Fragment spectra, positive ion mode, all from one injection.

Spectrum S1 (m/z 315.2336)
81.0337 | 100 <C5H5O+>
315.2324 | 99 <precursor>
81.0701 | 78 <C6H9+>
95.0856 | 63 <C7H11+>
93.0699 | 62 <C7H9+>
79.0545 | 62 <C6H7+>
107.0491 | 60 <C7H7O+>
107.0855 | 55 <C8H11+>
121.1013 | 50
83.0857 | 48 <C6H11+>
135.1168 | 47
91.0541 | 41 <C7H7+>
109.1010 | 40 <C8H13+>
95.0491 | 34 <C6H7O+>
149.1322 | 33 <C11H17+>
297.2212 | 33 <C21H29O+ (H2O lost)>
131.0853 | 32 <C10H11+>
147.0802 | 31 <C10H11O+>
105.0698 | 31 <C8H9+>
97.1014 | 30 <C7H13+>
71.0859 | 26 <C5H11+>
121.0651 | 26 <C8H9O+>
The ion is C21H31O2+. tR 6.1 min.

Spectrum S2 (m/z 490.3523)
85.0285 | 100 <C4H5O2+>
490.3528 | 81 <precursor>
93.0699 | 10 <C7H9+>
79.0544 | 9 <C6H7+>
91.0542 | 9 <C7H7+>
472.3040 | 9
81.0700 | 8 <C6H9+>
95.0855 | 8 <C7H11+>
144.1019 | 7 <C7H14NO2+>
196.0605 | 7 <C9H10NO4+>
119.0856 | 6 <C9H11+>
105.0699 | 6 <C8H9+>
107.0857 | 5 <C8H11+>
178.0495 | 5 <C9H8NO3+>
133.1012 | 5 <C10H13+>
121.1011 | 4
145.1009 | 3
109.1011 | 3
131.0854 | 3
145.0494 | 3
The ion is C29H48NO5+. tR 6.2 min.

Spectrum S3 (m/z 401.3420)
383.3311 | 100 <C27H43O+ (H2O lost)>
81.0701 | 83 <C6H9+>
95.0855 | 79 <C7H11+>
109.1012 | 74 <C8H13+>
107.0855 | 73 <C8H11+>
135.1169 | 59
133.1011 | 54 <C10H13+>
401.3452 | 53 <precursor>
147.1170 | 52 <C11H15+>
121.1012 | 50
149.1327 | 48 <C11H17+>
161.1325 | 46 <C12H17+>
93.0699 | 46 <C7H9+>
105.0700 | 41 <C8H9+>
255.2111 | 40
159.1169 | 37 <C12H15+>
85.0649 | 35
201.1638 | 34
119.0855 | 33 <C9H11+>
145.1011 | 33 <C11H13+>
175.1480 | 28
215.1790 | 28
Level 3: C27H44O2 | [M+H]+ | Calcidiol or isomer | C1CC(=C)C(=CC=C2CCCC3(C)C2CCC3C(C)CCCC(C)(C)O)CC1O. Class: Steroids and steroid derivatives. tR 6.2 min.

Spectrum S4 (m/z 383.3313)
383.3303 | 100 <precursor>
95.0855 | 48 <C7H11+>
81.0701 | 41 <C6H9+>
109.1013 | 34 <C8H13+>
107.0856 | 32 <C8H11+>
93.0699 | 26 <C7H9+>
133.1013 | 24 <C10H13+>
121.1013 | 24
161.1327 | 23 <C12H17+>
119.0856 | 22 <C9H11+>
147.1169 | 22 <C11H15+>
105.0698 | 21 <C8H9+>
255.2110 | 20 <C19H27+>
149.1324 | 20 <C11H17+>
135.1167 | 20
159.1169 | 20 <C12H15+>
215.1797 | 19 <C16H23+>
145.1011 | 15 <C11H13+>
175.1482 | 14 <C13H19+>
201.1639 | 13 <C15H21+>
79.0544 | 13 <C6H7+>
163.1483 | 13 <C12H19+>
The ion is C27H43O+. Class: Steroids and steroid derivatives. tR 6.2 min.

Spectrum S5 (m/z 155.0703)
95.0492 | 100 <C6H7O+ (C2H4O2 lost)>
155.0703 | 28 <precursor>
127.0753 | 19 <C7H11O2+ (CO lost)>
97.0648 | 9
72.9374 | 9
113.9637 | 8
71.0495 | 8
125.0597 | 6
131.9742 | 5
81.0337 | 5
112.0519 | 4
96.0569 | 4
123.0440 | 3 <C7H7O2+ (CH4O lost)>
90.9477 | 3
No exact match. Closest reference: 3,4-Dimethoxy-5-hydroxybenzaldehyde, COc1cc(C=O)cc(O)c1OC ([M+H]+ 183.0652), shifted by -27.9949 (-CO). Ion C8H11O3+, neutral C8H10O3. The formula is firmer than the structure. tR 6.3 min.

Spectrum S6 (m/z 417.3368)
381.3152 | 100 <C27H41O+ (2 H2O lost)>
399.3260 | 79 <C27H43O2+ (H2O lost)>
81.0701 | 63 <C6H9+>
215.1796 | 60 <C16H23+>
417.3379 | 58 <precursor>
109.1012 | 53 <C8H13+>
95.0856 | 49 <C7H11+>
119.0856 | 43 <C9H11+>
107.0857 | 42 <C8H11+>
159.1170 | 39 <C12H15+>
145.1013 | 38 <C11H13+>
147.1168 | 36 <C11H15+>
121.1012 | 35
133.1012 | 33 <C10H13+>
93.0698 | 27 <C7H9+>
251.1796 | 26
147.0442 | 25 <C9H7O2+>
161.1321 | 24 <C12H17+>
105.0698 | 24 <C8H9+>
135.1168 | 22
199.1484 | 19 <C15H19+>
173.1328 | 18 <C13H17+>
The ion is C27H45O3+. Class: Steroids and steroid derivatives. tR 6.3 min.

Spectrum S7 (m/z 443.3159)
191.1066 | 100 <C12H15O2+>
151.0754 | 57 <C9H11O2+>
165.0911 | 26 <C10H13O2+>
149.0961 | 24 <C10H13O+>
177.0911 | 18 <C11H13O2+>
205.1223 | 12 <C13H17O2+>
95.0856 | 10 <C7H11+>
98.9842 | 10
85.0285 | 10 <C4H5O2+>
425.3005 | 9
81.0700 | 9 <C6H9+>
189.1275 | 8 <C13H17O+>
163.0755 | 7 <C10H11O2+>
109.1012 | 7 <C8H13+>
135.0804 | 6 <C9H11O+>
203.1065 | 6 <C13H15O2+>
121.1012 | 5
107.0855 | 5 <C8H11+>
163.1121 | 5 <C11H15O+>
93.0700 | 4 <C7H9+>
293.2478 | 4 <C19H33O2+>
173.0962 | 4 <C12H13O+>
The ion is C28H43O4+. Class: Prenol lipids. tR 6.3 min.

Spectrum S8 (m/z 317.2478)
317.2473 | 100 <precursor>
81.0337 | 66 <C5H5O+>
81.0701 | 46 <C6H9+>
95.0856 | 40 <C7H11+>
93.0700 | 39 <C7H9+>
91.0544 | 29 <C7H7+>
105.0699 | 29 <C8H9+>
119.0853 | 27 <C9H11+>
95.0494 | 26 <C6H7O+>
107.0856 | 24 <C8H11+>
299.2353 | 23
79.0543 | 23 <C6H7+>
121.1012 | 23
109.1013 | 22 <C8H13+>
131.0857 | 22 <C10H11+>
97.0649 | 21 <C6H9O+>
133.1014 | 20 <C10H13+>
109.0649 | 20 <C7H9O+>
147.1171 | 19 <C11H15+>
145.1008 | 19 <C11H13+>
185.1332 | 18 <C14H17+>
117.0697 | 18 <C9H9+>
The ion is C21H33O2+. tR 6.3 min.

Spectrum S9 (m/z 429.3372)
151.0754 | 100 <C9H11O2+>
429.3381 | 13 <precursor>
191.1066 | 13 <C12H15O2+>
95.0856 | 12 <C7H11+>
81.0701 | 10 <C6H9+>
109.1012 | 8 <C8H13+>
177.0910 | 7 <C11H13O2+>
205.1224 | 7 <C13H17O2+>
123.1168 | 7 <C9H15+>
83.0857 | 6 <C6H11+>
221.1173 | 5 <C13H17O3+>
217.1228 | 5 <C14H17O2+>
137.1326 | 5 <C10H17+>
165.0911 | 4 <C10H13O2+>
279.2686 | 4 <C19H35O+>
231.1378 | 4 <C15H19O2+>
203.1070 | 4 <C13H15O2+>
123.0806 | 3
93.0699 | 3
411.3283 | 3
149.0962 | 3
The ion is C28H45O3+. Class: Prenol lipids. tR 6.4 min.

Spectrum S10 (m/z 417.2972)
145.0608 | 100 <C5H9N2O3+>
81.0701 | 72 <C6H9+>
106.0499 | 50 <C3H8NO3+>
312.2535 | 33 <C18H34NO3+>
116.0343 | 28 <C4H6NO3+>
399.2851 | 27 <C21H39N2O5+ (H2O lost)>
95.0855 | 27 <C7H11+>
273.2213 | 25 <C19H29O+>
109.1013 | 24 <C8H13+>
381.3162 | 24
284.2581 | 24 <C17H34NO2+>
215.1795 | 21 <C16H23+>
399.3280 | 20
161.1326 | 20 <C12H17+>
107.0855 | 19 <C8H11+>
145.1009 | 19 <C11H13+>
266.2481 | 18 <C17H32NO+>
159.1170 | 16 <C12H15+>
255.2110 | 16 <C19H27+>
119.0855 | 15 <C9H11+>
135.1169 | 15
147.1170 | 15 <C11H15+>
Ion C21H41N2O6+, likely [M+H]+ of C21H40N2O6; structure open. Class: Carboxylic acids and derivatives. tR 6.4 min.
Candidates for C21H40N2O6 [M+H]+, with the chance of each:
- CCCCCCCCCCCCCC(O)CC(=O)NCC(=O)NC(CO)C(=O)O (in silico), p=12%
- CC(C)CCCCCCCCCCC(O)CC(=O)NCC(=O)NC(CO)C(=O)O (in silico), p=6%
- none of these, p=82%

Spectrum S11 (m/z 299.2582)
299.2593 | 100 <precursor>
95.0856 | 32 <C7H11+>
81.0701 | 26 <C6H9+>
71.0859 | 24 <C5H11+>
109.1012 | 16 <C8H13+>
85.1013 | 16 <C6H13+>
83.0857 | 15 <C6H11+>
97.1013 | 11 <C7H13+>
111.1170 | 9 <C8H15+>
123.1168 | 8 <C9H15+>
93.0699 | 7 <C7H9+>
81.0337 | 6 <C5H5O+>
135.1166 | 5
121.1009 | 5
107.0854 | 5 <C8H11+>
105.0698 | 4 <C8H9+>
119.0859 | 4 <C9H11+>
79.0545 | 4 <C6H7+>
137.1326 | 4 <C10H17+>
133.1014 | 4 <C10H13+>
147.1172 | 4 <C11H15+>
91.0543 | 3 <C7H7+>
The ion is C18H35O3+. Class: Glycerolipids. tR 6.4 min.

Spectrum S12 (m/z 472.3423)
412.3210 | 100 <C27H42NO2+ (C2H4O2 lost)>
472.3450 | 74 <precursor>
255.2108 | 65 <C19H27+>
161.1325 | 28 <C12H17+>
394.3106 | 27 <C27H40NO+ (C2H6O3 lost)>
365.2837 | 21 <C26H37O+>
121.0648 | 15 <C8H9O+>
95.0856 | 12 <C7H11+>
105.0700 | 11 <C8H9+>
300.2612 | 10
70.0654 | 10 <C4H8N+>
196.0604 | 9 <C9H10NO4+>
454.3335 | 9
100.0757 | 9 <C5H10NO+>
145.1011 | 8 <C11H13+>
81.0700 | 8 <C6H9+>
178.0499 | 8 <C9H8NO3+>
161.0964 | 7 <C11H13O+>
119.0856 | 7 <C9H11+>
107.0856 | 6 <C8H11+>
159.1168 | 6 <C12H15+>
178.1226 | 6 <C11H16NO+>
The ion is C29H46NO4+. Class: Steroids and steroid derivatives. tR 6.4 min.

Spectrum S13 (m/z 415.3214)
119.0855 | 100 <C9H11+>
137.0597 | 42 <C8H9O2+>
177.0911 | 40 <C11H13O2+>
191.1065 | 15 <C12H15O2+>
163.0754 | 12 <C10H11O2+>
81.0700 | 11 <C6H9+>
95.0855 | 10 <C7H11+>
109.1012 | 8 <C8H13+>
397.3116 | 8 <C27H41O2+ (H2O lost)>
107.0855 | 6 <C8H11+>
91.0543 | 5 <C7H7+>
93.0699 | 5 <C7H9+>
121.1013 | 5
79.0545 | 4 <C6H7+>
105.0699 | 4 <C8H9+>
149.0961 | 4
135.1169 | 4
147.1160 | 4
109.0648 | 4
149.1326 | 3
151.0751 | 3
215.1793 | 3
The ion is C27H43O3+. tR 6.4 min.

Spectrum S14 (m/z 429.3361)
151.0754 | 100 <C9H11O2+>
191.1067 | 20 <C12H15O2+>
205.1223 | 13 <C13H17O2+>
95.0856 | 12 <C7H11+>
177.0912 | 12 <C11H13O2+>
81.0701 | 11 <C6H9+>
109.1013 | 8 <C8H13+>
429.3396 | 8 <precursor>
83.0857 | 5 <C6H11+>
203.1063 | 5 <C13H15O2+>
221.1177 | 5 <C13H17O3+>
123.1168 | 5 <C9H15+>
217.1223 | 4 <C14H17O2+>
165.0915 | 4 <C10H13O2+>
231.1382 | 4 <C15H19O2+>
279.2681 | 4 <C19H35O+>
137.1325 | 4
123.0805 | 4
133.1013 | 3
The ion is C28H45O3+. Class: Prenol lipids. tR 6.4 min.

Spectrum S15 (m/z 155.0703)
95.0492 | 100 <C6H7O+ (C2H4O2 lost)>
155.0703 | 29 <precursor>
127.0754 | 19 <C7H11O2+ (CO lost)>
97.0648 | 10
71.0495 | 9
113.9637 | 8
72.9374 | 7
125.0597 | 6
81.0337 | 5
112.0518 | 4
131.9743 | 4
96.0570 | 4
123.0441 | 4 <C7H7O2+ (CH4O lost)>
124.0519 | 3
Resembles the [M+H]+ spectrum of 3,4-Dimethoxy-5-hydroxybenzaldehyde (COc1cc(C=O)cc(O)c1OC, m/z 183.0652); the precursor differs by -CO. Ion C8H11O3+, neutral C8H10O3. Treat the relationship as a lead only. tR 6.5 min.

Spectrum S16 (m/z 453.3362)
299.2581 | 100 <C18H35O3+>
155.0104 | 56
95.0855 | 38 <C7H11+>
98.9842 | 31
81.0700 | 21 <C6H9+>
453.3387 | 19 <precursor>
109.1013 | 19 <C8H13+>
119.0854 | 18 <C9H11+>
71.0858 | 17 <C5H11+>
107.0856 | 17 <C8H11+>
201.1635 | 16 <C15H21+>
189.1637 | 15 <C14H21+>
83.0493 | 14 <C5H7O+>
159.1169 | 14 <C12H15+>
133.1011 | 13 <C10H13+>
145.1011 | 12 <C11H13+>
85.1014 | 12 <C6H13+>
121.1012 | 12
93.0699 | 11 <C7H9+>
147.1171 | 11 <C11H15+>
105.0699 | 10 <C8H9+>
161.1326 | 10 <C12H17+>
The ion is C30H45O3+. tR 6.6 min.
Candidates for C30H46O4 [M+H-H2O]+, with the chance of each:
- enoxolone, CC1(C(=O)O)CCC2(C)CCC3(C)C(=CC(=O)C4C5(C)CCC(O)C(C)(C)C5CCC43C)C2C1, p=11%
- none of these, p=89%

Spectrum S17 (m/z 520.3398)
184.0733 | 100 <C5H15NO4P+>
104.1070 | 96 <C5H14NO+>
86.0965 | 34 <C5H12N+>
520.3392 | 22 <precursor>
124.9998 | 17 <C2H6O4P+>
502.3285 | 8 <C26H49NO6P+ (H2O lost)>
Fragments are those of a lysophosphatidylcholine. Mass fits LPC 18:2, C26H50NO7P, as [M+H]+. tR 6.6 min.

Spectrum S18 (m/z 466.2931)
372.1020 | 100
325.2738 | 85 <C20H37O3+>
443.1389 | 47
448.3204 | 42
302.0240 | 40
356.1071 | 37
370.0859 | 28
338.0959 | 27
381.1399 | 25
425.1295 | 21
348.2535 | 20 <C21H34NO3+>
95.0855 | 19 <C7H11+>
366.1159 | 18
81.0700 | 17 <C6H9+>
294.2794 | 13 <C19H36NO+>
288.0076 | 13
135.1168 | 13
187.1450 | 13
379.1225 | 13
151.0754 | 12 <C9H11O2+>
83.0857 | 12 <C6H11+>
343.0994 | 12
[M+H]+ of LPE 17:1, C22H44NO7P (rule-based lipid annotation). tR 6.6 min.

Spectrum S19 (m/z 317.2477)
81.0337 | 100 <C5H5O+>
317.2474 | 72 <precursor>
71.0859 | 53 <C5H11+>
99.0805 | 47 <C6H11O+>
93.0699 | 35 <C7H9+>
81.0701 | 31 <C6H9+>
79.0545 | 29 <C6H7+>
95.0855 | 26 <C7H11+>
83.0493 | 22 <C5H7O+>
91.0542 | 20 <C7H7+>
153.1273 | 18 <C10H17O+>
107.0856 | 16 <C8H11+>
95.0492 | 16 <C6H7O+>
121.0649 | 15 <C8H9O+>
109.1012 | 15 <C8H13+>
131.0856 | 14 <C10H11+>
105.0699 | 14 <C8H9+>
119.0856 | 14 <C9H11+>
97.0648 | 13 <C6H9O+>
133.1012 | 12 <C10H13+>
121.1012 | 12
203.1430 | 11 <C14H19O+>
The ion is C21H33O2+. tR 6.6 min.
Candidates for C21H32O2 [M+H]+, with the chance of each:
- CCCCCC(=O)C=CC=CCCCCCCCc1ccco1 (in silico), p=11%
- none of these, p=89%

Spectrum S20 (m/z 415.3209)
397.3102 | 100 <C27H41O2+ (H2O lost)>
415.3209 | 57 <precursor>
119.0856 | 36 <C9H11+>
145.1012 | 20 <C11H13+>
159.1169 | 17 <C12H15+>
107.0855 | 17 <C8H11+>
215.1795 | 15 <C16H23+>
105.0698 | 15 <C8H9+>
95.0856 | 14 <C7H11+>
147.1169 | 13 <C11H15+>
133.1012 | 13 <C10H13+>
81.0701 | 11 <C6H9+>
213.1637 | 11 <C16H21+>
109.1012 | 11 <C8H13+>
173.1325 | 11 <C13H17+>
121.1012 | 9
227.1793 | 9 <C17H23+>
93.0700 | 8 <C7H9+>
131.0856 | 8 <C10H11+>
161.1324 | 8 <C12H17+>
171.1170 | 8 <C13H15+>
135.1169 | 8
The ion is C27H43O3+. Class: Steroids and steroid derivatives. tR 6.6 min.

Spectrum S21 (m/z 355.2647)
355.2628 | 100 <precursor>
337.2521 | 46 <C24H33O+ (H2O lost)>
81.0700 | 26 <C6H9+>
95.0855 | 24 <C7H11+>
121.1011 | 17
159.1171 | 16 <C12H15+>
107.0855 | 16 <C8H11+>
145.1012 | 16 <C11H13+>
93.0699 | 16 <C7H9+>
105.0698 | 15 <C8H9+>
133.1011 | 15 <C10H13+>
213.1632 | 15 <C16H21+>
119.0855 | 14 <C9H11+>
109.1012 | 14 <C8H13+>
111.0442 | 14 <C6H7O2+>
153.0913 | 13 <C9H13O2+>
319.2414 | 12 <C24H31+ (2 H2O lost)>
147.1168 | 12 <C11H15+>
135.1168 | 10
151.1116 | 9 <C10H15O+>
185.1326 | 9 <C14H17+>
131.0856 | 9 <C10H11+>
The ion is C24H35O2+. Class: Steroids and steroid derivatives. tR 6.7 min.

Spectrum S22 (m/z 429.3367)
151.0754 | 100 <C9H11O2+>
191.1067 | 35 <C12H15O2+>
177.0911 | 20 <C11H13O2+>
205.1223 | 19 <C13H17O2+>
95.0855 | 11 <C7H11+>
81.0701 | 10 <C6H9+>
429.3421 | 7
165.0910 | 5 <C10H13O2+>
149.0959 | 5 <C10H13O+>
123.0805 | 5 <C8H11O+>
109.1013 | 5 <C8H13+>
123.1168 | 4 <C9H15+>
135.0802 | 4 <C9H11O+>
107.0856 | 3
93.0699 | 3
The ion is C28H45O3+. Class: Prenol lipids. tR 6.7 min.

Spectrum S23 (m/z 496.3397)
184.0734 | 100 <C5H15NO4P+>
86.0965 | 20 <C5H12N+>
124.9999 | 12 <C2H6O4P+>
[M+H]+ of LPC 16:0, C24H50NO7P (rule-based lipid annotation). tR 6.7 min.

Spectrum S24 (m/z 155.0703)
95.0492 | 100 <C6H7O+ (C2H4O2 lost)>
155.0703 | 28 <precursor>
127.0753 | 20 <C7H11O2+ (CO lost)>
97.0648 | 9
71.0495 | 8
113.9637 | 7
72.9374 | 7
125.0597 | 6
81.0337 | 5
96.0569 | 4
112.0518 | 4
131.9742 | 4
123.0441 | 4 <C7H7O2+ (CH4O lost)>
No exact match. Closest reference: 3,4-Dimethoxy-5-hydroxybenzaldehyde, COc1cc(C=O)cc(O)c1OC ([M+H]+ 183.0652), shifted by -27.9949 (-CO). So [M+H]+ of C8H10O3. The scaffold is a hypothesis. tR 6.8 min.

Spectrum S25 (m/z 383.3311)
383.3300 | 100 <precursor>
81.0700 | 42 <C6H9+>
109.1012 | 38 <C8H13+>
95.0855 | 37 <C7H11+>
365.3204 | 29 <C27H41+ (H2O lost)>
107.0855 | 27 <C8H11+>
147.1167 | 22 <C11H15+>
121.1011 | 21
119.0856 | 21 <C9H11+>
135.1168 | 20
93.0699 | 20 <C7H9+>
133.1010 | 19 <C10H13+>
105.0700 | 17 <C8H9+>
149.1325 | 17 <C11H17+>
159.1170 | 17 <C12H15+>
161.1326 | 16 <C12H17+>
215.1796 | 14 <C16H23+>
145.1012 | 14 <C11H13+>
255.2108 | 13 <C19H27+>
201.1636 | 12 <C15H21+>
173.1324 | 12 <C13H17+>
175.1481 | 12 <C13H19+>
The ion is C27H43O+. Class: Steroids and steroid derivatives. tR 6.8 min.

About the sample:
Listed for the study as a whole: Homo sapiens, Solanum lycopersicum
Acquired on: Q Exactive
Extract: 70/30 methanol/water, SPE
Method: C18-polar chromatography, positive mode, Q Exactive
Group: mixture percent fecal 1_fecal 2_tomato_serum: 50_50_0_0
Material: mixture of extracts
Dataset: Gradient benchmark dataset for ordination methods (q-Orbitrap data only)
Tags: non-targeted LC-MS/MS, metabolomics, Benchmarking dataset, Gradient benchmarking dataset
